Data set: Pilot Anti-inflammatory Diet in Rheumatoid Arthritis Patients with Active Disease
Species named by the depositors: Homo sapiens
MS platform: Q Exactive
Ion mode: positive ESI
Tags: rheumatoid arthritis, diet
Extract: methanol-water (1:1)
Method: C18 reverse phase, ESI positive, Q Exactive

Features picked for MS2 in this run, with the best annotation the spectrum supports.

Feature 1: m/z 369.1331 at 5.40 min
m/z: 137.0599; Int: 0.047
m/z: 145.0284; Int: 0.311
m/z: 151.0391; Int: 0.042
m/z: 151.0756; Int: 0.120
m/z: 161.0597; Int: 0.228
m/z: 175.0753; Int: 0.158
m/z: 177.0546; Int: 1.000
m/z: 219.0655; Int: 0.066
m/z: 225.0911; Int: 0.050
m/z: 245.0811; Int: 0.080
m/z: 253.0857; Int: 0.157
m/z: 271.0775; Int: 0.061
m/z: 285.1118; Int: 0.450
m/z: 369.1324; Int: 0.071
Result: [M+H]+, C21H20O6, COc1cc(C=CC(=O)CC(=O)C=Cc2ccc(O)c(OC)c2)ccc1O, curcumin [level 2] The isomer COc1ccc(C=CC(=O)CC(=O)C=Cc2cccc(O)c2OC)cc1O fits about as well. (Diarylheptanoids).
Assigned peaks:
- m/z 369.1324 C21H21O6+ precursor
- m/z 285.1118 C17H17O4+
- m/z 253.0857 C16H13O3+
- m/z 245.0811 C14H13O4+
- m/z 225.0911 C15H13O2+
- m/z 219.0655 C12H11O4+
- m/z 177.0546 C10H9O3+
- m/z 175.0753 C11H11O2+
- m/z 161.0597 C10H9O2+
- m/z 151.0756 C9H11O2+
- m/z 151.0391 C8H7O3+
- m/z 145.0284 C9H5O2+
- m/z 137.0599 C8H9O2+

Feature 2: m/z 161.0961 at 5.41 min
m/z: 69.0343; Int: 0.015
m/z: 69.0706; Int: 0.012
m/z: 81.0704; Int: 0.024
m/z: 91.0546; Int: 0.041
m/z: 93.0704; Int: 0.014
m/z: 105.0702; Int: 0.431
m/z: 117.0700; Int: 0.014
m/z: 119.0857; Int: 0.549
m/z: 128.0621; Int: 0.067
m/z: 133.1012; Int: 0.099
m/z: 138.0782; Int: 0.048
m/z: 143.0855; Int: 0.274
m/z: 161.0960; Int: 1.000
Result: Composition C11H13O+; not identified further.
Assigned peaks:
- m/z 161.0960 C11H13O+ precursor
- m/z 143.0855 C11H11+
- m/z 133.1012 C10H13+
- m/z 128.0621 C10H8+•
- m/z 119.0857 C9H11+
- m/z 105.0702 C8H9+
- m/z 91.0546 C7H7+
- m/z 81.0704 C6H9+

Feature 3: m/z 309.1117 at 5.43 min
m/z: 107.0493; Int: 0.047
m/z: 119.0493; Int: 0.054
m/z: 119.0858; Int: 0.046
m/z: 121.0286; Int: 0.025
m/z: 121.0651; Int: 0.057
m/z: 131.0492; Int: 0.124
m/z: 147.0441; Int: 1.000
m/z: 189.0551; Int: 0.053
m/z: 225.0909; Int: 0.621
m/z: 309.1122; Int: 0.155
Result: C19H16O4, seen as [M+H]+. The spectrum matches Bisdemethoxycurcumin, Oc1ccc(C=CC(=O)CC(=O)C=Cc2ccc(O)cc2)cc1 (MSI level 2). Could also be 5-hydroxy-1,7-bis(4-hydroxyphenyl)hepta-1,4,6-trien-3-one (O=C(C=Cc1ccc(O)cc1)C=C(O)C=Cc1ccc(O)cc1). (Diarylheptanoids).
Assigned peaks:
- m/z 309.1122 C19H17O4+ precursor
- m/z 225.0909 C15H13O2+
- m/z 189.0551 C11H9O3+
- m/z 147.0441 C9H7O2+
- m/z 131.0492 C9H7O+
- m/z 121.0651 C8H9O+
- m/z 121.0286 C7H5O2+
- m/z 119.0493 C8H7O+
- m/z 107.0493 C7H7O+

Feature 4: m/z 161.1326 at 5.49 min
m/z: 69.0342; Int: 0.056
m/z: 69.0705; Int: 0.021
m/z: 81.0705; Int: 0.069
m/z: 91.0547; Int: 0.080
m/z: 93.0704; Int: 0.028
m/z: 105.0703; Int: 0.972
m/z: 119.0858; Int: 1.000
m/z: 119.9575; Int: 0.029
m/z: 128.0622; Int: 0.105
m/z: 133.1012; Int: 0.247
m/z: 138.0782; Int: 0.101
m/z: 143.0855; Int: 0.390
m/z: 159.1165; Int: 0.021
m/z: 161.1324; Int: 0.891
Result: Composition C12H17+; not identified further.
Structure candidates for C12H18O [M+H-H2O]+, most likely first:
- 0.13 1-ethenyl-2-methyl-5-prop-1-en-2-ylcyclohex-2-en-1-ol, C=CC1(O)CC(C(=C)C)CC=C1C
- 0.07 CC1(C)C2CC=C(C3(O)CC3)C1C2
- 0.04 3-(6,6-dimethyl-2-bicyclo[3.1.1]hept-2-enyl)prop-2-en-1-ol, CC1(C)C2CC=C(C=CCO)C1C2
- 0.03 4,7-dimethyl-2,3,4,4a,5,6-hexahydronaphthalen-2-ol, CC1=CC2=CC(O)CC(C)C2CC1
- 0.73 none of these
Assigned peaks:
- m/z 161.1324 C12H17+ precursor
- m/z 133.1012 C10H13+
- m/z 119.0858 C9H11+
- m/z 105.0703 C8H9+
- m/z 91.0547 C7H7+
- m/z 81.0705 C6H9+

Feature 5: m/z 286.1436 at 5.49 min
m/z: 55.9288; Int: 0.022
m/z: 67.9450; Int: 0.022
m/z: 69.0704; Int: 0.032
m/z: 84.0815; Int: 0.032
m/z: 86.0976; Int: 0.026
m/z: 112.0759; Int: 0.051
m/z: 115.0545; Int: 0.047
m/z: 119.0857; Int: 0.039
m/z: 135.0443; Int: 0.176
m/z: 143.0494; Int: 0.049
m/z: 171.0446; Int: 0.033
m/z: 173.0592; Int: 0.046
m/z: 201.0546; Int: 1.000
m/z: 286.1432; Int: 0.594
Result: [M+H]+, C17H19NO3, O=C(C=CC=Cc1ccc2c(c1)OCO2)N1CCCCC1, Piperine [level 2] No standard was run, so an isomer is possible. Class: Alkaloids and derivatives.
Assigned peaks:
- m/z 286.1432 C17H20NO3+ precursor
- m/z 201.0546 C12H9O3+
- m/z 173.0592 C11H9O2+
- m/z 171.0446 C11H7O2+
- m/z 143.0494 C10H7O+
- m/z 135.0443 C8H7O2+
- m/z 115.0545 C9H7+
- m/z 112.0759 C6H10NO+
- m/z 86.0976 C5H12N+
- m/z 84.0815 C5H10N+ tetrahydropyridinium (piperidine type)

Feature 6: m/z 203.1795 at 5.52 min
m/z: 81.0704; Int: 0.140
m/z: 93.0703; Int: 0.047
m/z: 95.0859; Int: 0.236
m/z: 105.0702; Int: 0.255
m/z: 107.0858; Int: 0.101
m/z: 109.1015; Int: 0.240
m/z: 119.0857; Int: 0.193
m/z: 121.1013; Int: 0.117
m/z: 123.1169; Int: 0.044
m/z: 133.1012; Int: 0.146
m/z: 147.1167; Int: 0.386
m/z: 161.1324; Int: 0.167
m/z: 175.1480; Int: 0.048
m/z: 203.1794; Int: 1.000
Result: Composition C15H23+; not identified further.
Assigned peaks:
- m/z 203.1794 C15H23+ precursor
- m/z 175.1480 C13H19+
- m/z 161.1324 C12H17+
- m/z 147.1167 C11H15+
- m/z 133.1012 C10H13+
- m/z 123.1169 C9H15+
- m/z 121.1013 C9H13+
- m/z 119.0857 C9H11+
- m/z 109.1015 C8H13+
- m/z 107.0858 C8H11+
- m/z 105.0702 C8H9+
- m/z 95.0859 C7H11+
- m/z 93.0703 C7H9+
- m/z 81.0704 C6H9+

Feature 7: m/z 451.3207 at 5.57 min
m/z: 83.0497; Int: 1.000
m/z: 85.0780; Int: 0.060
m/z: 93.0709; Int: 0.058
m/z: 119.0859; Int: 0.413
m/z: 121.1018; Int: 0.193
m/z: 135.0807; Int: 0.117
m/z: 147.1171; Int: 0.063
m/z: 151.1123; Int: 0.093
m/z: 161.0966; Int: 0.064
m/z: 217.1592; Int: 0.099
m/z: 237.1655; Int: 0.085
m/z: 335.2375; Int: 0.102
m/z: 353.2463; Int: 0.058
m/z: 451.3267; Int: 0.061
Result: Composition C30H43O3+; not identified further.
Assigned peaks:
- m/z 451.3267 C30H43O3+ precursor
- m/z 335.2375 C24H31O+
- m/z 217.1592 C15H21O+
- m/z 161.0966 C11H13O+
- m/z 151.1123 C10H15O+
- m/z 147.1171 C11H15+
- m/z 135.0807 C9H11O+
- m/z 121.1018 C9H13+
- m/z 119.0859 C9H11+
- m/z 93.0709 C7H9+
- m/z 83.0497 C5H7O+

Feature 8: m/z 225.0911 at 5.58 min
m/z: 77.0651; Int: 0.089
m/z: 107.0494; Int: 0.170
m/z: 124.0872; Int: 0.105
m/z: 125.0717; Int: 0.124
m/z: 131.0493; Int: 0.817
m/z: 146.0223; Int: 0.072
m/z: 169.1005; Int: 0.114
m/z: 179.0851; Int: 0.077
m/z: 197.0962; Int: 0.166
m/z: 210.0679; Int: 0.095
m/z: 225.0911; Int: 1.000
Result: Composition C15H13O2+; not identified further.
Assigned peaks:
- m/z 225.0911 C15H13O2+ precursor
- m/z 210.0679 C14H10O2+•
- m/z 197.0962 C14H13O+
- m/z 179.0851 C14H11+
- m/z 169.1005 C13H13+
- m/z 131.0493 C9H7O+
- m/z 107.0494 C7H7O+

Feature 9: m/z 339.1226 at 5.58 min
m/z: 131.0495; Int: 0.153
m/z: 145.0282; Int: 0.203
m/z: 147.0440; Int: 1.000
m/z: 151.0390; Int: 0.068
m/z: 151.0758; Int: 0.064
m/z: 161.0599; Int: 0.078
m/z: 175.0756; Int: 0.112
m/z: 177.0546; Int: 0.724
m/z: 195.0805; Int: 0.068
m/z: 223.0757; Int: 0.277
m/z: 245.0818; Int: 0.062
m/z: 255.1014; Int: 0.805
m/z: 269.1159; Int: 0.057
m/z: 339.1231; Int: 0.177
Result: Neutral formula C20H18O5 ([M+H]+); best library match Demethoxycurcumin, SMILES COc1cc(C=CC(=O)CC(=O)C=Cc2ccc(O)cc2)ccc1O. A positional isomer or stereoisomer could give the same spectrum. Compound class: Diarylheptanoids.
Assigned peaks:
- m/z 339.1231 C20H19O5+ precursor
- m/z 255.1014 C16H15O3+
- m/z 223.0757 C15H11O2+
- m/z 195.0805 C14H11O+
- m/z 177.0546 C10H9O3+ feruloyl acylium
- m/z 175.0756 C11H11O2+
- m/z 161.0599 C10H9O2+
- m/z 151.0758 C9H11O2+
- m/z 151.0390 C8H7O3+
- m/z 147.0440 C9H7O2+ coumaroyl acylium
- m/z 145.0282 C9H5O2+
- m/z 131.0495 C9H7O+

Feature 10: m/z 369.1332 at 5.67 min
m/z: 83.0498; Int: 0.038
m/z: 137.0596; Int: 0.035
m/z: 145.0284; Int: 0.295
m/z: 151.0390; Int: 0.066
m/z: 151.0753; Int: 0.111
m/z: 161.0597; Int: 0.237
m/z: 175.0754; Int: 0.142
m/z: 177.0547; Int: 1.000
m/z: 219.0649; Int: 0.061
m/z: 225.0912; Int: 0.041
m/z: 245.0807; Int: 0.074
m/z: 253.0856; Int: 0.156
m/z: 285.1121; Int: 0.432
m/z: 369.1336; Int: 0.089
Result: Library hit: curcumin; C21H20O6; [M+H]+; COc1cc(C=CC(=O)CC(=O)C=Cc2ccc(O)c(OC)c2)ccc1O. The isomer COc1cc(C=CC(=O)C=C(O)C=Cc2ccc(O)c(OC)c2)ccc1O fits about as well. Class: Diarylheptanoids.
Assigned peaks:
- m/z 369.1336 C21H21O6+ precursor
- m/z 285.1121 C17H17O4+
- m/z 253.0856 C16H13O3+
- m/z 245.0807 C14H13O4+
- m/z 225.0912 C15H13O2+
- m/z 219.0649 C12H11O4+
- m/z 177.0547 C10H9O3+
- m/z 175.0754 C11H11O2+
- m/z 161.0597 C10H9O2+
- m/z 151.0753 C9H11O2+
- m/z 151.0390 C8H7O3+
- m/z 145.0284 C9H5O2+
- m/z 137.0596 C8H9O2+

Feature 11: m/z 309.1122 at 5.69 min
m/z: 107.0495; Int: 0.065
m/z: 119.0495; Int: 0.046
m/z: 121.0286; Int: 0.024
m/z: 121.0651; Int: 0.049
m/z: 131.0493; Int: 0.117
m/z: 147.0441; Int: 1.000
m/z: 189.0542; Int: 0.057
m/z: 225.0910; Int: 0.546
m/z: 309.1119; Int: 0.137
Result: Neutral formula C19H16O4 ([M+H]+); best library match Bisdemethoxycurcumin, SMILES O=C(C=Cc1ccc(O)cc1)CC(=O)C=Cc1ccc(O)cc1. The spectrum does not separate it from 5-hydroxy-1,7-bis(4-hydroxyphenyl)hepta-1,4,6-trien-3-one (O=C(C=Cc1ccc(O)cc1)C=C(O)C=Cc1ccc(O)cc1). (Diarylheptanoids).
Assigned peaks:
- m/z 309.1119 C19H17O4+ precursor
- m/z 225.0910 C15H13O2+
- m/z 189.0542 C11H9O3+
- m/z 147.0441 C9H7O2+
- m/z 131.0493 C9H7O+
- m/z 121.0651 C8H9O+
- m/z 121.0286 C7H5O2+
- m/z 119.0495 C8H7O+
- m/z 107.0495 C7H7O+

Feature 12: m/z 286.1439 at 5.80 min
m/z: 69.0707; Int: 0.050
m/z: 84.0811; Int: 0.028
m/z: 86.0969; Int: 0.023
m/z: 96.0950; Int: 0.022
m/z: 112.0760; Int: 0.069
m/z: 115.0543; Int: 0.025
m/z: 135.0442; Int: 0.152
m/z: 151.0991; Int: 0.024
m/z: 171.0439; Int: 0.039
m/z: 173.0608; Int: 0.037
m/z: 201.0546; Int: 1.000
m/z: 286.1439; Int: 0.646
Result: [M+H]+ of Piperine (C17H19NO3); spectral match. C1CCCCN1C(=O)C=CC=Cc1ccc2c(c1)OCO2. (Alkaloids and derivatives).
Assigned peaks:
- m/z 286.1439 C17H20NO3+ precursor
- m/z 201.0546 C12H9O3+
- m/z 173.0608 C11H9O2+
- m/z 171.0439 C11H7O2+
- m/z 135.0442 C8H7O2+
- m/z 115.0543 C9H7+
- m/z 112.0760 C6H10NO+
- m/z 86.0969 C5H12N+
- m/z 84.0811 C5H10N+ tetrahydropyridinium (piperidine type)
- m/z 69.0707 C5H9+

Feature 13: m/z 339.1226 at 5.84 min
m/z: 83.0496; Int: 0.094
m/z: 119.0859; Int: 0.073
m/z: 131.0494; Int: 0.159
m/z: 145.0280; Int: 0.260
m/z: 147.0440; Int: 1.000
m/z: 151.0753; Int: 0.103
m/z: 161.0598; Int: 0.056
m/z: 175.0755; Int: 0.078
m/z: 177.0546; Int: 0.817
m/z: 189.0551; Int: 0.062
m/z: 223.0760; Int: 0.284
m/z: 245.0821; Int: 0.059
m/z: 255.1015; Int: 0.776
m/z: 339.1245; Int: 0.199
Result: Level 2: Demethoxycurcumin | C20H18O5 | [M+H]+ | COc1cc(C=CC(=O)CC(=O)C=Cc2ccc(O)cc2)ccc1O. (Diarylheptanoids).
Assigned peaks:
- m/z 339.1245 C20H19O5+ precursor
- m/z 255.1015 C16H15O3+
- m/z 223.0760 C15H11O2+
- m/z 189.0551 C11H9O3+
- m/z 177.0546 C10H9O3+ feruloyl acylium
- m/z 175.0755 C11H11O2+
- m/z 161.0598 C10H9O2+
- m/z 151.0753 C9H11O2+
- m/z 147.0440 C9H7O2+ coumaroyl acylium
- m/z 145.0280 C9H5O2+
- m/z 131.0494 C9H7O+

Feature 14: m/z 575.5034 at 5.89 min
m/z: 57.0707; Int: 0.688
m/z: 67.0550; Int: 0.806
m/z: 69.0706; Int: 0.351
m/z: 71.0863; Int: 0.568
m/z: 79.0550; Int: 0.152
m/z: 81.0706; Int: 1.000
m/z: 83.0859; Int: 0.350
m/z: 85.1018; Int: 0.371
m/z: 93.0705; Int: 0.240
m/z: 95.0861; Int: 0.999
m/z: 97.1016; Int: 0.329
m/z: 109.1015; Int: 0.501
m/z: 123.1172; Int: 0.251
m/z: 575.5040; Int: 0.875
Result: Likely formula C37H68O5 ([M+H-H2O]+, ion C37H67O4+). Likely class: Glycerolipids.
Assigned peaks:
- m/z 575.5040 C37H67O4+ precursor
- m/z 123.1172 C9H15+
- m/z 109.1015 C8H13+
- m/z 97.1016 C7H13+
- m/z 95.0861 C7H11+
- m/z 93.0705 C7H9+
- m/z 85.1018 C6H13+
- m/z 83.0859 C6H11+
- m/z 81.0706 C6H9+
- m/z 79.0550 C6H7+
- m/z 71.0863 C5H11+
- m/z 69.0706 C5H9+
- m/z 67.0550 C5H7+
- m/z 57.0707 C4H9+

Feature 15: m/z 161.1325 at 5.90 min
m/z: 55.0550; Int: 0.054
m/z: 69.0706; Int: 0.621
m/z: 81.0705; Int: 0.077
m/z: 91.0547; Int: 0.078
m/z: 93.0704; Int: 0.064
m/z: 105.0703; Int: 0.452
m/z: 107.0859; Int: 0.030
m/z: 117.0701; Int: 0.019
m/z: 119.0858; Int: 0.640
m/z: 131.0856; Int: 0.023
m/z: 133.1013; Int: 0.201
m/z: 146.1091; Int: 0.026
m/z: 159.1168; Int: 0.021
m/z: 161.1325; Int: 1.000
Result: Composition C12H17+; not identified further.
Assigned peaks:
- m/z 161.1325 C12H17+ precursor
- m/z 133.1013 C10H13+
- m/z 119.0858 C9H11+
- m/z 107.0859 C8H11+
- m/z 105.0703 C8H9+
- m/z 93.0704 C7H9+
- m/z 91.0547 C7H7+
- m/z 81.0705 C6H9+
- m/z 69.0706 C5H9+
- m/z 55.0550 C4H7+

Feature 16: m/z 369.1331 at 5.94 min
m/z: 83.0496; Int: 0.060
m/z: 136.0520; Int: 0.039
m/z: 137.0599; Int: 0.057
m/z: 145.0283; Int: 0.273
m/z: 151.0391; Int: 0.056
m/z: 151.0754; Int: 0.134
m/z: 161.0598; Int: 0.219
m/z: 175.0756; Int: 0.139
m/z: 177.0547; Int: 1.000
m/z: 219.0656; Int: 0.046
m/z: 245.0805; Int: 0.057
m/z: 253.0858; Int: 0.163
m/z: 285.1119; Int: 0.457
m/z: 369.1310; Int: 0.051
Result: curcumin, C21H20O6, [M+H]+, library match (level 2). SMILES COc1cc(C=CC(=O)CC(=O)C=Cc2ccc(O)c(OC)c2)ccc1O Could also be COc1cc(C=CC(=O)C=C(O)C=Cc2ccc(O)c(OC)c2)ccc1O. Belongs to Phenylpropanoids and polyketides / Diarylheptanoids.
Assigned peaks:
- m/z 369.1310 C21H21O6+ precursor
- m/z 285.1119 C17H17O4+
- m/z 253.0858 C16H13O3+
- m/z 245.0805 C14H13O4+
- m/z 219.0656 C12H11O4+
- m/z 177.0547 C10H9O3+
- m/z 175.0756 C11H11O2+
- m/z 161.0598 C10H9O2+
- m/z 151.0754 C9H11O2+
- m/z 151.0391 C8H7O3+
- m/z 145.0283 C9H5O2+
- m/z 137.0599 C8H9O2+

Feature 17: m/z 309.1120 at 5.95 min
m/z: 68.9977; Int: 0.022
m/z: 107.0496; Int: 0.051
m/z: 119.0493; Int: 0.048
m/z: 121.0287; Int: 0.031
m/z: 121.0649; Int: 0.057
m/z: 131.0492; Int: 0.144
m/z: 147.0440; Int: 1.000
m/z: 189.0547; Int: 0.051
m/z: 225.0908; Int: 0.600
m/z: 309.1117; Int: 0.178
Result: Neutral formula C19H16O4 ([M+H]+); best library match Bisdemethoxycurcumin, SMILES O=C(C=Cc1ccc(O)cc1)CC(=O)C=Cc1ccc(O)cc1. Alternative with the same formula: 5-hydroxy-1,7-bis(4-hydroxyphenyl)hepta-1,4,6-trien-3-one (O=C(C=Cc1ccc(O)cc1)C=C(O)C=Cc1ccc(O)cc1). Class: Phenylpropanoids and polyketides / Diarylheptanoids.
Assigned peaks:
- m/z 309.1117 C19H17O4+ precursor
- m/z 225.0908 C15H13O2+
- m/z 189.0547 C11H9O3+
- m/z 147.0440 C9H7O2+
- m/z 131.0492 C9H7O+
- m/z 121.0649 C8H9O+
- m/z 121.0287 C7H5O2+
- m/z 119.0493 C8H7O+
- m/z 107.0496 C7H7O+
- m/z 68.9977 C3HO2+

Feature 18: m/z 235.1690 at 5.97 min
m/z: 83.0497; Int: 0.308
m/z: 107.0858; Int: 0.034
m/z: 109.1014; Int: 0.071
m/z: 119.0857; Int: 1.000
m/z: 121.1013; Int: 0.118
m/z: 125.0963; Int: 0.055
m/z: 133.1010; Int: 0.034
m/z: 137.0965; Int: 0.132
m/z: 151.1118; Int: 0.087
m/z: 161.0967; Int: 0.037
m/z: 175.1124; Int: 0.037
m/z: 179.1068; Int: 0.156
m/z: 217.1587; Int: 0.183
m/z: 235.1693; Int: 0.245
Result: Composition C15H23O2+; not identified further. Likely class: Prenol lipids.
Structure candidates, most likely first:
- 0.13 CC(C)=CC(=O)CC(C)C1CCC(C)=CC1=O as [M+H]+
- 0.06 Bisacurone, CC(C)=CC(=O)CC(C)C1C=CC(C)(O)C(O)C1 as [M+H-H2O]+
- 0.04 C=C1CCC2(O)CC1C2(C)CC(=O)C=C(C)C as [M+H]+
- 0.03 CC(C)=CC(=O)CC(C)C1CC=C(C)C(=O)C1 as [M+H]+ (in silico)
- 0.74 none of these
Assigned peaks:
- m/z 235.1693 C15H23O2+ precursor
- m/z 217.1587 C15H21O+
- m/z 179.1068 C11H15O2+
- m/z 151.1118 C10H15O+
- m/z 137.0965 C9H13O+
- m/z 125.0963 C8H13O+
- m/z 121.1013 C9H13+
- m/z 119.0857 C9H11+
- m/z 109.1014 C8H13+
- m/z 83.0497 C5H7O+

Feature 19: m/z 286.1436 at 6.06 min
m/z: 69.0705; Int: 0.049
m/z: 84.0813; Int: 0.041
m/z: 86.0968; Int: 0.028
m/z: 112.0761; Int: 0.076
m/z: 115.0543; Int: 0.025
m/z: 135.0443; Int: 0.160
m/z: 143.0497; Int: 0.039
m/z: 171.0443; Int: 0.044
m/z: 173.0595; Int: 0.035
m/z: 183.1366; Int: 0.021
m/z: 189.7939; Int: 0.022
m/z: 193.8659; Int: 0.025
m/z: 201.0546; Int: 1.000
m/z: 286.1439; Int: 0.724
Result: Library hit: Piperine; C17H19NO3; [M+H]+; N1(C(=O)C=CC=Cc2ccc3c(c2)OCO3)CCCCC1. Belongs to Alkaloids and derivatives.
Assigned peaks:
- m/z 286.1439 C17H20NO3+ precursor
- m/z 201.0546 C12H9O3+
- m/z 173.0595 C11H9O2+
- m/z 171.0443 C11H7O2+
- m/z 143.0497 C10H7O+
- m/z 135.0443 C8H7O2+
- m/z 115.0543 C9H7+
- m/z 112.0761 C6H10NO+
- m/z 86.0968 C5H12N+
- m/z 84.0813 C5H10N+ tetrahydropyridinium (piperidine type)

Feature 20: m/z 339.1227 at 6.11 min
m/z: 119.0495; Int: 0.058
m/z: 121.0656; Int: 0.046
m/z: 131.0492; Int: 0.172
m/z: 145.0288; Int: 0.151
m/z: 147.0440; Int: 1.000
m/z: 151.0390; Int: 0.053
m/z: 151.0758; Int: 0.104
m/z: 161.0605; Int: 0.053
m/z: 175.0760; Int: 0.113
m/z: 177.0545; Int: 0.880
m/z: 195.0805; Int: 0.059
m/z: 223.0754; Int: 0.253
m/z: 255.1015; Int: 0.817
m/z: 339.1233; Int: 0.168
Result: [M+H]+ of Demethoxycurcumin (C20H18O5); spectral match. COc1cc(C=CC(=O)CC(=O)C=Cc2ccc(O)cc2)ccc1O. (Phenylpropanoids and polyketides / Diarylheptanoids).
Assigned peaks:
- m/z 339.1233 C20H19O5+ precursor
- m/z 255.1015 C16H15O3+
- m/z 223.0754 C15H11O2+
- m/z 195.0805 C14H11O+
- m/z 177.0545 C10H9O3+ feruloyl acylium
- m/z 175.0760 C11H11O2+
- m/z 161.0605 C10H9O2+
- m/z 151.0758 C9H11O2+
- m/z 151.0390 C8H7O3+
- m/z 147.0440 C9H7O2+ coumaroyl acylium
- m/z 145.0288 C9H5O2+
- m/z 131.0492 C9H7O+
- m/z 121.0656 C8H9O+
- m/z 119.0495 C8H7O+

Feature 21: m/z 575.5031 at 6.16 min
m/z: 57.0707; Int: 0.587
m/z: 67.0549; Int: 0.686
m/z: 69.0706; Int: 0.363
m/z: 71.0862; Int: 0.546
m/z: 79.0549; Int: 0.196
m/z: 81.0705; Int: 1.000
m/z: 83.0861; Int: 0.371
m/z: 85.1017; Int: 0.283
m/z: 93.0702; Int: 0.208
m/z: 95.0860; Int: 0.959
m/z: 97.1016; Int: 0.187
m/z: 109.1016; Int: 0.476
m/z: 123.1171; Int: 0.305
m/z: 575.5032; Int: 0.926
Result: Likely formula C37H68O5 ([M+H-H2O]+, ion C37H67O4+). Likely class: Glycerolipids.
Assigned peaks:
- m/z 575.5032 C37H67O4+ precursor
- m/z 123.1171 C9H15+
- m/z 109.1016 C8H13+
- m/z 97.1016 C7H13+
- m/z 95.0860 C7H11+
- m/z 93.0702 C7H9+
- m/z 85.1017 C6H13+
- m/z 83.0861 C6H11+
- m/z 81.0705 C6H9+
- m/z 79.0549 C6H7+
- m/z 71.0862 C5H11+
- m/z 69.0706 C5H9+
- m/z 67.0549 C5H7+
- m/z 57.0707 C4H9+

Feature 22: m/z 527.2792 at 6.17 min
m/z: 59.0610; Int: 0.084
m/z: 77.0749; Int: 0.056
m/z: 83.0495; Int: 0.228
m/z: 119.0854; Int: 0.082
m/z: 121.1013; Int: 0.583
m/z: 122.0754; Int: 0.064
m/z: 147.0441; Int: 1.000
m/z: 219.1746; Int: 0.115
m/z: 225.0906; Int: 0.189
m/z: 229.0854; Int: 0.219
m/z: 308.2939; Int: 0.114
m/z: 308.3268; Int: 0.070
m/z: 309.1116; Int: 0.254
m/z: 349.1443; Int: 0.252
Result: Likely formula C34H38O5 ([M+H]+, ion C34H39O5+). Likely class: Diarylheptanoids.
Assigned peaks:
- m/z 349.1443 C22H21O4+
- m/z 309.1116 C19H17O4+
- m/z 229.0854 C14H13O3+
- m/z 225.0906 C15H13O2+
- m/z 219.1746 C15H23O+
- m/z 147.0441 C9H7O2+
- m/z 121.1013 C9H13+
- m/z 119.0854 C9H11+
- m/z 83.0495 C5H7O+

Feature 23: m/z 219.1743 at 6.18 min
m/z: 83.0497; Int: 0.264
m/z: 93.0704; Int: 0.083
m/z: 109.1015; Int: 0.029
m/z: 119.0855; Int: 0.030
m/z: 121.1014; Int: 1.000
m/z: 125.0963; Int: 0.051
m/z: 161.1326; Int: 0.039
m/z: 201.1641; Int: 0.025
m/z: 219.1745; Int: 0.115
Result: Composition C15H23O+; not identified further. Likely class: Prenol lipids.
Assigned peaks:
- m/z 219.1745 C15H23O+ precursor
- m/z 125.0963 C8H13O+
- m/z 121.1014 C9H13+
- m/z 93.0704 C7H9+
- m/z 83.0497 C5H7O+

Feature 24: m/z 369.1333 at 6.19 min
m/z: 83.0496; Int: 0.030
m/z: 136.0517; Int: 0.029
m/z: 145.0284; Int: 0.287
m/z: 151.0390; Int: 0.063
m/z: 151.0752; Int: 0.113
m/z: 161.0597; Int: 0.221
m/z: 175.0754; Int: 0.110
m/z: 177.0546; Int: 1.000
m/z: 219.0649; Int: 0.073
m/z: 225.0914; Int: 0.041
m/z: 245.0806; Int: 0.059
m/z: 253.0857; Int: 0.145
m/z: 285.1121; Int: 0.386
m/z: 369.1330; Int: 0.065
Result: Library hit: curcumin; C21H20O6; [M+H]+; COc1cc(C=CC(=O)CC(=O)C=Cc2ccc(O)c(OC)c2)ccc1O. Ambiguous: COc1cc(C=CC(=O)C=C(O)C=Cc2ccc(O)c(OC)c2)ccc1O fits too. Class: Diarylheptanoids.
Assigned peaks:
- m/z 369.1330 C21H21O6+ precursor
- m/z 285.1121 C17H17O4+
- m/z 253.0857 C16H13O3+
- m/z 245.0806 C14H13O4+
- m/z 225.0914 C15H13O2+
- m/z 219.0649 C12H11O4+
- m/z 177.0546 C10H9O3+
- m/z 175.0754 C11H11O2+
- m/z 161.0597 C10H9O2+
- m/z 151.0752 C9H11O2+
- m/z 151.0390 C8H7O3+
- m/z 145.0284 C9H5O2+

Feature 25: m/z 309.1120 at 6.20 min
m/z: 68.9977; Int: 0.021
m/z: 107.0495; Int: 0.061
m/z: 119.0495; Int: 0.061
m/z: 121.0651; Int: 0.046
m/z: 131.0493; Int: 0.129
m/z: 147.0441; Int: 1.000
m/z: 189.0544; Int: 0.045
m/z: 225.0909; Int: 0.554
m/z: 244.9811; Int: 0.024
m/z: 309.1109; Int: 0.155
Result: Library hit: Bisdemethoxycurcumin; C19H16O4; [M+H]+; O=C(C=Cc1ccc(O)cc1)CC(=O)C=Cc1ccc(O)cc1. Could also be 5-hydroxy-1,7-bis(4-hydroxyphenyl)hepta-1,4,6-trien-3-one (O=C(C=Cc1ccc(O)cc1)C=C(O)C=Cc1ccc(O)cc1). Compound class: Diarylheptanoids. May be an in-source fragment of 22.
Assigned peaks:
- m/z 309.1109 C19H17O4+ precursor
- m/z 225.0909 C15H13O2+
- m/z 189.0544 C11H9O3+
- m/z 147.0441 C9H7O2+
- m/z 131.0493 C9H7O+
- m/z 121.0651 C8H9O+
- m/z 119.0495 C8H7O+
- m/z 107.0495 C7H7O+
- m/z 68.9977 C3HO2+

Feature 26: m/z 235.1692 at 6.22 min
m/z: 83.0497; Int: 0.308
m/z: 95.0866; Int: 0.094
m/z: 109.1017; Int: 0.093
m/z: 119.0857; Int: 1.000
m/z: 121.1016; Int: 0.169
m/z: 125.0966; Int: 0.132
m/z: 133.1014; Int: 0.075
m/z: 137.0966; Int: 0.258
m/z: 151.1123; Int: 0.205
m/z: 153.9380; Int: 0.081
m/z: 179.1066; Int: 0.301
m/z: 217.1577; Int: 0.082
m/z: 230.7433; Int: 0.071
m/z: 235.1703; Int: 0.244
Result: Composition C15H23O2+; not identified further. Likely class: Prenol lipids.
Assigned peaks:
- m/z 235.1703 C15H23O2+ precursor
- m/z 179.1066 C11H15O2+
- m/z 151.1123 C10H15O+
- m/z 137.0966 C9H13O+
- m/z 133.1014 C10H13+
- m/z 125.0966 C8H13O+
- m/z 121.1016 C9H13+
- m/z 119.0857 C9H11+
- m/z 109.1017 C8H13+
- m/z 95.0866 C7H11+
- m/z 83.0497 C5H7O+

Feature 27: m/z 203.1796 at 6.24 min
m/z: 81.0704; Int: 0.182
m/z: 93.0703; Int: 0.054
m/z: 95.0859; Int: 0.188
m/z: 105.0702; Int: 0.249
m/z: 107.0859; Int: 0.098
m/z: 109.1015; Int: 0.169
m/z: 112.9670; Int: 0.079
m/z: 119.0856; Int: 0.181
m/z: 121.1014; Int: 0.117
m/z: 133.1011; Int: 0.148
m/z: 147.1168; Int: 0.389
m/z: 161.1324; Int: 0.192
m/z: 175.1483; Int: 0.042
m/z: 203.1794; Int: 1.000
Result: Composition C15H23+; not identified further.
Assigned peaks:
- m/z 203.1794 C15H23+ precursor
- m/z 175.1483 C13H19+
- m/z 161.1324 C12H17+
- m/z 147.1168 C11H15+
- m/z 133.1011 C10H13+
- m/z 121.1014 C9H13+
- m/z 119.0856 C9H11+
- m/z 109.1015 C8H13+
- m/z 107.0859 C8H11+
- m/z 105.0702 C8H9+
- m/z 95.0859 C7H11+
- m/z 93.0703 C7H9+
- m/z 81.0704 C6H9+

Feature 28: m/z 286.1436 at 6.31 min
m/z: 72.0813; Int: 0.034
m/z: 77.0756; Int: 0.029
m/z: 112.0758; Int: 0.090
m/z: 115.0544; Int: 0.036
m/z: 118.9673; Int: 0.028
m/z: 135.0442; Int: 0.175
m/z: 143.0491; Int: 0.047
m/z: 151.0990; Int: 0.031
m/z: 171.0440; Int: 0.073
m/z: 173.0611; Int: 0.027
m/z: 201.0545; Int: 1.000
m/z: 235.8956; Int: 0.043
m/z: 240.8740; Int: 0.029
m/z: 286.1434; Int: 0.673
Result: [M+H]+, C17H19NO3, O=C(C=CC=Cc1ccc2c(c1)OCO2)N1CCCCC1, Piperine [level 2]. Compound class: Alkaloids and derivatives.
Assigned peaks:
- m/z 286.1434 C17H20NO3+ precursor
- m/z 201.0545 C12H9O3+
- m/z 171.0440 C11H7O2+
- m/z 143.0491 C10H7O+
- m/z 135.0442 C8H7O2+
- m/z 115.0544 C9H7+
- m/z 112.0758 C6H10NO+

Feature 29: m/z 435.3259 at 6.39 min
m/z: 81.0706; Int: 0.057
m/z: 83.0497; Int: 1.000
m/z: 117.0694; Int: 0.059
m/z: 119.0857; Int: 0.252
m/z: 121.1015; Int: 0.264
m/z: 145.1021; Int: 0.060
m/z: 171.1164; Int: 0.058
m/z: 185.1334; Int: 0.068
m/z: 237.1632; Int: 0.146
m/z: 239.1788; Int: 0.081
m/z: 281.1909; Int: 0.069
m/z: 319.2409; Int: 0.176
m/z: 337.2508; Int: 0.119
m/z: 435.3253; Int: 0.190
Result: Composition C30H43O2+; not identified further.
Assigned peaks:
- m/z 435.3253 C30H43O2+ precursor
- m/z 281.1909 C20H25O+
- m/z 237.1632 C18H21+
- m/z 185.1334 C14H17+
- m/z 171.1164 C13H15+
- m/z 145.1021 C11H13+
- m/z 121.1015 C9H13+
- m/z 119.0857 C9H11+
- m/z 117.0694 C9H9+
- m/z 83.0497 C5H7O+
- m/z 81.0706 C6H9+

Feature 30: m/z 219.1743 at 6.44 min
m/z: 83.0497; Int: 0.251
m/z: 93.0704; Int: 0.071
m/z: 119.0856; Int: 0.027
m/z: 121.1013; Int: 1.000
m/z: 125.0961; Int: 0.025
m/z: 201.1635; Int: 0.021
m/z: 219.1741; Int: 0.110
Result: Composition C15H23O+; not identified further. Likely class: Prenol lipids.
Assigned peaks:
- m/z 219.1741 C15H23O+ precursor
- m/z 121.1013 C9H13+
- m/z 93.0704 C7H9+
- m/z 83.0497 C5H7O+

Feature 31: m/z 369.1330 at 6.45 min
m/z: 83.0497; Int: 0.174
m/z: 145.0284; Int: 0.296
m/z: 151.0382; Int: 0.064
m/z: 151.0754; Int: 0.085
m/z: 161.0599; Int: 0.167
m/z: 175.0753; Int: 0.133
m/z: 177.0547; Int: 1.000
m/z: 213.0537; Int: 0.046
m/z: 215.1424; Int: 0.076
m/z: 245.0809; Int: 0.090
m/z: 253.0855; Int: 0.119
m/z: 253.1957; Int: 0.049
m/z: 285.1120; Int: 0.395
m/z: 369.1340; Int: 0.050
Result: Level 2: curcumin | C21H20O6 | [M+H]+ | COc1cc(C=CC(=O)CC(=O)C=Cc2ccc(O)c(OC)c2)ccc1O Could also be COc1cc(C=CC(=O)C=C(O)C=Cc2ccc(O)c(OC)c2)ccc1O. Compound class: Diarylheptanoids.
Assigned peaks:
- m/z 369.1340 C21H21O6+ precursor
- m/z 285.1120 C17H17O4+
- m/z 253.0855 C16H13O3+
- m/z 245.0809 C14H13O4+
- m/z 177.0547 C10H9O3+
- m/z 175.0753 C11H11O2+
- m/z 161.0599 C10H9O2+
- m/z 151.0754 C9H11O2+
- m/z 145.0284 C9H5O2+

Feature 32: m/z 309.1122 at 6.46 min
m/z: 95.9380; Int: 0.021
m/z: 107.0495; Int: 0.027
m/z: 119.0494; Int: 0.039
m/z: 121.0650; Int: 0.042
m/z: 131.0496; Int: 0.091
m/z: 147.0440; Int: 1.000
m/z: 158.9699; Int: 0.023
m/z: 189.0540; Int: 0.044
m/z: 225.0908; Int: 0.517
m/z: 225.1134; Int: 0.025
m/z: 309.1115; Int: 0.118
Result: Bisdemethoxycurcumin, C19H16O4, [M+H]+, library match (level 2). SMILES O=C(C=Cc1ccc(O)cc1)CC(=O)C=Cc1ccc(O)cc1 Ambiguous: 5-hydroxy-1,7-bis(4-hydroxyphenyl)hepta-1,4,6-trien-3-one (O=C(C=Cc1ccc(O)cc1)C=C(O)C=Cc1ccc(O)cc1) fits too. (Phenylpropanoids and polyketides / Diarylheptanoids).
Assigned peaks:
- m/z 309.1115 C19H17O4+ precursor
- m/z 225.0908 C15H13O2+
- m/z 189.0540 C11H9O3+
- m/z 147.0440 C9H7O2+
- m/z 131.0496 C9H7O+
- m/z 121.0650 C8H9O+
- m/z 119.0494 C8H7O+
- m/z 107.0495 C7H7O+

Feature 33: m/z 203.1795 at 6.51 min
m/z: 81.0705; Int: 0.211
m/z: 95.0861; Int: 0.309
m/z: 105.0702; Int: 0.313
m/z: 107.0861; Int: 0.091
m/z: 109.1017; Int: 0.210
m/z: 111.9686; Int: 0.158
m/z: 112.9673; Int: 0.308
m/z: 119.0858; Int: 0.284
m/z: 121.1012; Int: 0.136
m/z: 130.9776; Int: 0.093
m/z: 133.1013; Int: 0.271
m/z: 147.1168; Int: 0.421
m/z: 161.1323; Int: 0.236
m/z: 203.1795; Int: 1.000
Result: Composition C15H23+; not identified further.
Assigned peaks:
- m/z 203.1795 C15H23+ precursor
- m/z 161.1323 C12H17+
- m/z 147.1168 C11H15+
- m/z 133.1013 C10H13+
- m/z 121.1012 C9H13+
- m/z 119.0858 C9H11+
- m/z 109.1017 C8H13+
- m/z 107.0861 C8H11+
- m/z 105.0702 C8H9+
- m/z 95.0861 C7H11+
- m/z 81.0705 C6H9+
